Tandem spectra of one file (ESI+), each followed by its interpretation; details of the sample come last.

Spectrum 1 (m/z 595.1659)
vs, 50-100%: [317.0656 [C16H13O7+]]
s, 15-50%: [71.0500 [C4H7O+], 85.0291 [C4H5O2+]]
m, 4-15%: [57.0344 [C3H5O+], 69.0864, 115.0392 [C5H7O3+], 129.0547 [C6H9O3+], 153.0181 [C7H5O4+], 285.0392 [C15H9O6+], 287.0550 [C15H11O6+], 302.0424 [C15H10O7+•], 318.0687, 329.0663 [C17H13O7+], 359.0769 [C18H15O8+], 383.0759 [C20H15O8+], 413.0874 [C21H17O9+], 431.0991 [C21H19O10+], 449.1087 [C21H21O11+]]
w, 0-4%: [55.0186, 69.0343, 73.0292, 83.0499, 97.0289, 111.0442, 121.0287, 147.0653, 151.0393, 229.0496, 246.0520, 257.0438, 273.0399, 274.0475, 355.0815, 367.0806, 395.0764, 463.1837]
Annotation?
Composition C27H31O15+; not identified further. CE 27.5.

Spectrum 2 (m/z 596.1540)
vs, 50-100%: [130.0500 [C5H8NO3+], 139.0389 [C7H7O3+], 329.0800 [C13H17N2O6S+]]
s, 15-50%: [55.0187 [C3H3O+], 84.0450 [C4H6NO+], 112.0397 [C5H6NO2+], 127.0214 [C6H7OS+], 129.0659 [C5H9N2O2+], 155.0161 [C7H7O2S+], 163.0216 [C9H7OS+], 163.0392 [C9H7O3+], 179.0163 [C9H7O2S+], 183.0110 [C8H7O3S+], 191.0161 [C10H7O2S+], 209.0264, 303.0315 [C6H11N2O12+], 312.0534, 383.0904, 458.1226 [C18H24N3O9S+]]
m, 4-15%: [83.0610 [C4H7N2+], 99.0270 [C5H7S+], 123.0443 [C7H7O2+], 135.0264 [C8H7S+], 151.0391 [C8H7O3+], 181.0321 [C9H9O2S+], 196.0432 [C9H10NO2S+], 203.0162 [C11H7O2S+], 226.0532 [C10H12NO3S+], 237.0219 [C11H9O4S+], 270.0531, 282.0429, 330.0834, 449.1012 [C20H21N2O8S+], 503.1101, 521.1227 [C23H25N2O10S+]]
w, 0-4%: [281.0594]
Which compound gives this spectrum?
Likely formula C25H29N3O12S ([M+H]+, ion C25H30N3O12S+). CE 27.5.
Chance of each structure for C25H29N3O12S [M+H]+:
- NC(CCC(=O)NC(CSc1cc(C2Oc3cc(O)cc(O)c3CC2O)cc(O)c1O)C(=O)NCC(=O)O)C(=O)O (in silico): 6%
- NC(CCC(=O)NC(CSc1c(C2Oc3cc(O)cc(O)c3CC2O)ccc(O)c1O)C(=O)NCC(=O)O)C(=O)O (in silico): 5%
- not listed: 89%

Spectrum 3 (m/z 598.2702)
vs, 50-100%: [133.0649 [C9H9O+], 137.0597 [C8H9O2+], 257.1382 [C13H21O5+]]
s, 15-50%: [105.0703 [C8H9+], 139.0389 [C7H7O3+], 165.0911 [C10H13O2+], 183.1016 [C10H15O3+]]
m, 4-15%: [57.0344 [C3H5O+], 85.0290 [C4H5O2+], 123.0442 [C7H7O2+], 163.0754 [C10H11O2+], 258.1419]
w, 0-4%: [69.0344, 71.0498, 75.0447, 79.0550, 97.0289, 103.0546, 107.0495, 122.0366, 127.0392, 134.0681, 135.0438, 138.0626, 147.0439, 163.0392, 175.0755, 181.0859, 203.1058, 221.1169, 237.0072, 239.1278, 288.0586, 289.0611, 291.0859, 311.0528]
What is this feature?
Likely formula C25H40O15 ([M+NH4]+, ion C25H44NO15+). CE 27.5.

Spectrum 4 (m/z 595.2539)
vs, 50-100%: [55.0551 [C4H7+], 83.0498 [C5H7O+], 495.2012 [C28H31O8+]]
s, 15-50%: [81.0706 [C6H9+], 137.0598 [C8H9O2+], 419.1863 [C26H27O5+], 595.2532 [C33H39O10+ (precursor)]]
m, 4-15%: [79.0549 [C6H7+], 109.0652 [C7H9O+], 145.0648 [C10H9O+], 171.0805 [C12H11O+], 183.0803 [C13H11O+], 235.1117 [C17H15O+], 299.1270, 345.1325, 346.1406, 357.1329 [C20H21O6+], 391.1912 [C25H27O4+], 397.1642 [C23H25O6+], 401.1753 [C26H25O4+], 413.1620, 420.1918, 437.2002, 449.1954 [C27H29O6+], 459.1801 [C28H27O6+], 467.2072 [C27H31O7+], 477.1899, 496.2050, 511.1955 [C28H31O9+], 512.2036]
w, 0-4%: [91.0548, 187.0754, 197.0963, 201.0908, 247.1120, 265.1226]
What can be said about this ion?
Composition C33H39O10+; not identified further. CE 27.5.

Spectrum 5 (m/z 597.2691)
vs, 50-100%: [55.0551 [C4H7+], 83.0498 [C5H7O+], 419.1848 [C26H27O5+], 437.1958 [C26H29O6+]]
s, 15-50%: [81.0705 [C6H9+], 109.0652 [C7H9O+], 137.0597 [C8H9O2+], 235.1117 [C17H15O+], 381.1695 [C23H25O5+], 401.1744 [C26H25O4+], 461.1958 [C28H29O6+], 479.2061 [C28H31O7+]]
m, 4-15%: [79.0549 [C6H7+], 91.0546 [C7H7+], 95.0497 [C6H7O+], 95.0860 [C7H11+], 123.0807 [C8H11O+], 155.0853 [C12H11+], 177.0910 [C11H13O2+], 183.0803 [C13H11O+], 221.0960 [C16H13O+], 233.0961 [C17H13O+], 245.0960 [C18H13O+], 261.1293, 263.1060, 275.1431 [C20H19O+], 281.1172 [C18H17O3+], 293.1534 [C20H21O2+], 303.1378 [C21H19O2+], 321.1487 [C21H21O3+], 391.1904 [C25H27O4+], 420.1891, 435.2218, 455.2062 [C26H31O7+], 497.2164 [C28H33O8+], 597.2698 [C33H41O10+ (precursor)]]
Best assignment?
Composition C33H41O10+; not identified further. CE 27.5.

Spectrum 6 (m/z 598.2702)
vs, 50-100%: [133.0649 [C9H9O+], 137.0597 [C8H9O2+], 257.1382 [C13H21O5+]]
s, 15-50%: [105.0703 [C8H9+], 139.0389 [C7H7O3+], 165.0911 [C10H13O2+], 183.1016 [C10H15O3+]]
m, 4-15%: [57.0344 [C3H5O+], 85.0290 [C4H5O2+], 123.0442 [C7H7O2+], 163.0754 [C10H11O2+], 258.1419]
w, 0-4%: [69.0344, 71.0498, 75.0447, 79.0550, 97.0289, 103.0546, 107.0495, 122.0366, 127.0392, 134.0681, 135.0438, 138.0626, 147.0439, 163.0392, 175.0755, 181.0859, 203.1058, 221.1169, 237.0072, 239.1278, 288.0586, 289.0611, 291.0859, 311.0528]
What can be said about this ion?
Likely formula C25H40O15 ([M+NH4]+, ion C25H44NO15+). CE 27.5.

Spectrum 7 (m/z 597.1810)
vs, 50-100%: [147.0441 [C9H7O2+]]
s, 15-50%: [119.0494 [C8H7O+], 127.0391 [C6H7O3+]]
m, 4-15%: [91.0548 [C7H7+], 291.0861 [C15H15O6+], 303.0496 [C15H11O7+], 309.0968 [C15H17O7+]]
w, 0-4%: [69.0343, 81.0342, 85.0291, 109.0287, 148.0474, 165.0549, 471.1491]
Identity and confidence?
Composition C27H33O15+; not identified further. Class: Cinnamic acids and derivatives. CE 27.5.

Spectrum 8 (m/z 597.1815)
vs, 50-100%: [147.0441 [C9H7O2+]]
s, 15-50%: [115.0393 [C5H7O3+], 119.0495 [C8H7O+]]
m, 4-15%: [83.0499 [C5H7O+], 87.0447 [C4H7O2+], 91.0548 [C7H7+], 97.0290 [C5H5O2+], 133.0650 [C9H9O+], 159.0440 [C10H7O2+], 267.0651 [C16H11O4+], 303.0851, 321.0969 [C16H17O7+]]
w, 0-4%: [55.0550, 59.0500, 69.0344, 81.0341, 85.0291, 107.0497, 109.0289, 111.0445, 121.0286, 127.0393, 131.0491, 139.0391, 148.0472, 161.0600, 165.0549, 165.0701, 183.0809, 189.0549, 201.0545, 211.0752, 239.0699, 257.0811, 285.0754, 303.0494]
Annotation?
Composition C27H33O15+; not identified further. CE 27.5.

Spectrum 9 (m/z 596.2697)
vs, 50-100%: [81.0706 [C6H9+], 137.0598 [C8H9O2+], 451.2119 [C27H31O6+], 525.2118 [C29H33O9+]]
s, 15-50%: [91.0548 [C7H7+], 109.0651 [C7H9O+], 143.0861 [C11H11+], 153.0546 [C8H9O3+], 159.0810 [C11H11O+], 187.1118 [C13H15O+], 421.1996, 433.1992, 461.1959 [C28H29O6+], 467.2054, 469.2214 [C27H33O7+], 479.2052, 497.2159, 507.1992, 543.2191, 561.2330 [C29H37O11+]]
m, 4-15%: [69.0343 [C4H5O+], 79.0548 [C6H7+], 93.0706 [C7H9+], 117.0703 [C9H9+], 131.0857 [C10H11+], 155.0856 [C12H11+], 161.0963 [C11H13O+], 169.1013 [C13H13+], 171.1171 [C13H15+], 185.0966 [C13H13O+], 201.1277 [C14H17O+], 435.2136, 463.2097, 481.2228 [C28H33O7+], 489.1878, 526.2124]
Best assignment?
Likely formula C29H38O12 ([M+NH4]+, ion C29H42NO12+). CE 27.5.

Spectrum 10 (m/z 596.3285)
vs, 50-100%: [81.0706 [C6H9+], 95.0861 [C7H11+], 121.1015 [C9H13+], 123.1170 [C9H15+], 137.0598 [C8H9O2+], 177.1640 [C13H21+], 237.1850 [C15H25O2+], 543.2184, 561.2291]
s, 15-50%: [67.0549 [C5H7+], 69.0344 [C4H5O+], 69.0973, 79.0549 [C6H7+], 83.0863 [C6H11+], 85.0291 [C4H5O2+], 91.0549 [C7H7+], 93.0705 [C7H9+], 99.0445 [C5H7O2+], 105.0704 [C8H9+], 107.0860 [C8H11+], 109.0652 [C7H9O+], 109.1016 [C8H13+], 119.0860 [C9H11+], 133.1013 [C10H13+], 135.1170 [C10H15+], 143.0856 [C11H11+], 145.1012 [C11H13+], 201.1639 [C15H21+], 219.1744 [C15H23O+], 255.1957 [C15H27O3+], 451.2123, 469.2212, 497.2147, 515.2267, 517.2350, 525.2103]
What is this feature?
Likely formula C27H46O13 ([M+NH4]+, ion C27H50NO13+). CE 27.5.

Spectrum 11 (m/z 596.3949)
vs, 50-100%: [145.0284 [C9H5O2+], 167.0704 [C9H11O3+], 177.0547 [C10H9O3+], 203.1796 [C15H23+], 235.1328 [C14H19O3+]]
s, 15-50%: [95.0861 [C7H11+], 105.0703 [C8H9+], 117.0339 [C8H5O+], 119.0858 [C9H11+], 153.0547 [C8H9O3+], 221.1173 [C13H17O3+]]
m, 4-15%: [67.0551 [C5H7+], 69.0226, 69.0706 [C5H9+], 79.0550 [C6H7+], 81.0342 [C5H5O+], 81.0705 [C6H9+], 89.0391 [C7H5+], 91.0549 [C7H7+], 93.0704 [C7H9+], 107.0861 [C8H11+], 109.1016 [C8H13+], 121.1014 [C9H13+], 133.1013 [C10H13+], 143.0853 [C11H11+], 145.1012 [C11H13+], 147.1167 [C11H15+], 159.1167 [C12H15+], 161.1325 [C12H17+], 175.1117 [C12H15O+], 189.0912 [C12H13O2+], 201.1637 [C15H21+], 203.1069 [C13H15O2+], 207.1015 [C12H15O3+], 375.1799 [C21H27O6+], 507.3651]
Annotation?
Likely formula C36H50O6 ([M+NH4]+, ion C36H54NO6+). CE 27.5.

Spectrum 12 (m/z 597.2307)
vs, 50-100%: [597.2302 [C30H38NaO11+ (precursor)]]
m, 4-15%: [175.0367 [C8H8NaO3+], 303.0498 [C15H11O7+], 385.1257 [C19H22NaO7+], 399.1427 [C20H24NaO7+]]
w, 0-4%: [57.0343 [C3H5O+], 69.0343 [C4H5O+], 71.0499 [C4H7O+], 73.0291 [C3H5O2+], 85.0291 [C4H5O2+], 97.0288 [C5H5O2+], 99.0446 [C5H7O2+], 107.0498 [C7H7O+], 115.0392 [C5H7O3+], 119.0863 [C9H11+], 127.0393 [C6H7O3+], 129.0544 [C6H9O3+], 147.0442 [C9H7O2+], 153.0187 [C7H5O4+], 188.0444, 202.0605, 204.0762 [C10H13NaO3+•], 215.0704 [C13H11O3+], 217.0840 [C11H14NaO3+], 219.0638 [C10H12NaO4+], 229.0508 [C13H9O4+], 243.0659 [C14H11O4+], 289.0712 [C15H13O6+], 296.0432, 315.0526, 401.1576 [C20H26NaO7+], 401.2620, 447.0926 [C21H19O11+], 517.9761]
Which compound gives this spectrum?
Likely formula C30H38O11 ([M+Na]+, ion C30H38NaO11+). CE 27.5.

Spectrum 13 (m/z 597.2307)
vs, 50-100%: [597.2302 [C30H38NaO11+ (precursor)]]
m, 4-15%: [175.0367 [C8H8NaO3+], 303.0498 [C15H11O7+], 385.1257 [C19H22NaO7+], 399.1427 [C20H24NaO7+]]
w, 0-4%: [57.0343 [C3H5O+], 69.0343 [C4H5O+], 71.0499 [C4H7O+], 73.0291 [C3H5O2+], 85.0291 [C4H5O2+], 97.0288 [C5H5O2+], 99.0446 [C5H7O2+], 107.0498 [C7H7O+], 115.0392 [C5H7O3+], 119.0863 [C9H11+], 127.0393 [C6H7O3+], 129.0544 [C6H9O3+], 147.0442 [C9H7O2+], 153.0187 [C7H5O4+], 188.0444, 202.0605, 204.0762 [C10H13NaO3+•], 215.0704 [C13H11O3+], 217.0840 [C11H14NaO3+], 219.0638 [C10H12NaO4+], 229.0508 [C13H9O4+], 243.0659 [C14H11O4+], 289.0712 [C15H13O6+], 296.0432, 315.0526, 401.1576 [C20H26NaO7+], 401.2620, 447.0926 [C21H19O11+], 517.9761]
What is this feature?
Likely formula C30H38O11 ([M+Na]+, ion C30H38NaO11+). CE 27.5.

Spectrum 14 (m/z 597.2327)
vs, 50-100%: [55.0551 [C4H7+], 83.0499 [C5H7O+], 297.0756 [C17H13O5+], 323.0914 [C19H15O5+]]
s, 15-50%: [99.0446 [C5H7O2+], 207.1013 [C12H15O3+], 326.0770, 353.1030 [C20H17O6+], 355.1176 [C20H19O6+], 379.1176 [C22H19O6+], 397.1288 [C22H21O7+]]
m, 4-15%: [127.0395 [C6H7O3+], 132.0571 [C9H8O+•], 147.0809 [C10H11O+], 239.0335, 266.0584, 280.0712, 294.0539, 294.0870, 305.0813 [C19H13O4+], 307.0599 [C18H11O5+], 308.0679, 311.0551 [C17H11O6+], 313.0701, 322.0853, 324.0992 [C19H16O5+•], 325.0709 [C18H13O6+], 328.0948 [C18H16O6+•], 337.1065, 340.0927, 341.1013, 348.0993, 357.0987, 366.1081, 367.1181 [C21H19O6+], 369.1334 [C21H21O6+]]
What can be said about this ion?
Composition C32H37O11+; not identified further. CE 27.5.

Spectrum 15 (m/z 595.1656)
vs, 50-100%: [71.0499 [C4H7O+], 85.0290 [C4H5O2+], 303.0497 [C15H11O7+], 345.0604 [C17H13O8+]]
s, 15-50%: [69.0343 [C4H5O+], 129.0547 [C6H9O3+], 137.0234 [C7H5O3+], 287.0549 [C15H11O6+], 315.0497 [C16H11O7+], 369.0602 [C19H13O8+], 413.0867 [C21H17O9+], 431.0966 [C21H19O10+], 449.1075 [C21H21O11+]]
m, 4-15%: [55.0550 [C4H7+], 57.0344 [C3H5O+], 73.0292 [C3H5O2+], 75.0448 [C3H7O2+], 83.0498 [C5H7O+], 99.0445 [C5H7O2+], 111.0442 [C6H7O2+], 117.0549 [C5H9O3+], 147.0652 [C6H11O4+], 153.0180 [C7H5O4+], 163.0600 [C6H11O5+], 229.0490 [C13H9O4+], 299.0544, 304.0527, 316.0574, 327.0501 [C17H11O7+], 341.0654 [C18H13O7+], 395.0765]
w, 0-4%: [127.0392, 165.0185, 353.0660, 367.0810, 525.2104]
Which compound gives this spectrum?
Composition C27H31O15+; not identified further. CE 27.5.

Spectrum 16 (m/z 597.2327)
vs, 50-100%: [55.0551 [C4H7+], 83.0498 [C5H7O+], 323.0912 [C19H15O5+]]
s, 15-50%: [69.0952, 99.0445 [C5H7O2+], 207.1015 [C12H15O3+], 297.0758 [C17H13O5+], 353.1017 [C20H17O6+], 355.1174 [C20H19O6+], 367.1175 [C21H19O6+], 397.1293 [C22H21O7+]]
m, 4-15%: [127.0393 [C6H7O3+], 132.0574, 251.0332, 265.0490, 265.0864 [C17H13O3+], 266.0571, 279.0650 [C17H11O4+], 292.0738, 293.0817 [C18H13O4+], 294.0522, 308.0675, 309.0753 [C18H13O5+], 313.0709 [C17H13O6+], 322.0847, 324.0984, 325.0702 [C18H13O6+], 326.0769, 335.0925 [C20H15O5+], 337.1071 [C20H17O5+], 357.0973 [C19H17O7+], 364.0931, 365.1013, 369.1346 [C21H21O6+], 379.1192 [C22H19O6+], 410.1357]
What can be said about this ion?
Composition C32H37O11+; not identified further. CE 27.5.

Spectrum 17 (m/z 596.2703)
vs, 50-100%: [525.2124 [C29H33O9+], 543.2230 [C29H35O10+]]
s, 15-50%: [69.0343 [C4H5O+], 441.1907, 457.1858, 483.2028 [C27H31O8+], 485.1783, 497.2166 [C28H33O8+], 501.2121 [C27H33O9+], 507.2012 [C29H31O8+], 561.2328 [C29H37O11+]]
m, 4-15%: [81.0705 [C6H9+], 105.0704 [C8H9+], 119.0860 [C9H11+], 121.0653 [C8H9O+], 131.0858 [C10H11+], 137.0598 [C8H9O2+], 143.0854 [C11H11+], 155.0857 [C12H11+], 157.1009 [C12H13+], 161.0966 [C11H13O+], 171.0811 [C12H11O+], 173.0961 [C12H13O+], 175.0757 [C11H11O2+], 185.0965 [C13H13O+], 203.1071 [C13H15O2+], 395.1847, 421.1604, 439.1752, 455.2055, 465.1878, 467.1695 [C26H27O8+], 479.2047, 481.2202, 515.2270 [C28H35O9+], 526.2165]
Identity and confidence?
Likely formula C29H38O12 ([M+NH4]+, ion C29H42NO12+). CE 27.5.

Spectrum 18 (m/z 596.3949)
vs, 50-100%: [167.0704 [C9H11O3+], 203.1796 [C15H23+], 235.1329 [C14H19O3+]]
s, 15-50%: [153.0547 [C8H9O3+], 221.1174 [C13H17O3+]]
m, 4-15%: [67.0553 [C5H7+], 69.0708 [C5H9+], 79.0549 [C6H7+], 81.0705 [C6H9+], 91.0547 [C7H7+], 93.0704 [C7H9+], 95.0861 [C7H11+], 105.0704 [C8H9+], 107.0860 [C8H11+], 109.1016 [C8H13+], 119.0859 [C9H11+], 121.1013 [C9H13+], 123.0445 [C7H7O2+], 133.1013 [C10H13+], 143.0859 [C11H11+], 147.1170 [C11H15+], 161.0967 [C11H13O+], 161.1327 [C12H17+], 175.1120 [C12H15O+], 177.0548 [C10H9O3+], 189.0914 [C12H13O2+], 203.1071 [C13H15O2+], 207.1016 [C12H15O3+], 236.1369, 375.1802 [C21H27O6+], 579.3673 [C36H51O6+]]
w, 0-4%: [123.1171, 168.0740, 175.0755, 204.1853, 343.1548]
What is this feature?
Composition C36H54NO6+; not identified further. CE 27.5.

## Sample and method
Species named by the depositors: Schisandra chinensis
Instrument: Q Exactive
Data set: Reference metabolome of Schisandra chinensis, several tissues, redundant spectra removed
